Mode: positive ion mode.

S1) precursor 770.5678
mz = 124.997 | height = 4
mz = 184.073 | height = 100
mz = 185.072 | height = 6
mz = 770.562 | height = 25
Ion C43H81NO8P+, likely [M+H]+ of C43H80NO8P; structure open. Class: Glycerophospholipids. Confidence 0.97. Observed at 4.1 min. Collision energy 20.
Peak formulas, by exact mass: 770.562 precursor; 184.073 C5H15NO4P+

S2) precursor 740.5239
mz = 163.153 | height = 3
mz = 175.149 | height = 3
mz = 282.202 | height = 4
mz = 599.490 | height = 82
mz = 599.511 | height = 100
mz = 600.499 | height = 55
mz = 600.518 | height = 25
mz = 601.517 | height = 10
PE 36:4, C41H74NO8P, [M+H]+; phosphatidylethanolamine by its class-specific fragments. Observed at 4.1 min. Collision energy 20.
Peak formulas, by exact mass: 600.499 C38H66NO4+

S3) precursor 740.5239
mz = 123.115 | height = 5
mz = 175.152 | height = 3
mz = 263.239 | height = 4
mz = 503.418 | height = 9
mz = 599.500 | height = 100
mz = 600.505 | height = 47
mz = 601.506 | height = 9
Fragments are those of a phosphatidylethanolamine. Mass fits PE 36:4, C41H74NO8P, as [M+H]+. Observed at 4.1 min. Collision energy 20.
Peak formulas, by exact mass: 599.500 C39H67O4+

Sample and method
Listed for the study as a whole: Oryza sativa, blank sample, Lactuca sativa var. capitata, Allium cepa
MS platform: Waters Xevo G2 Q-Tof
This injection: tissue: bulb; organism: Allium cepa
Dataset: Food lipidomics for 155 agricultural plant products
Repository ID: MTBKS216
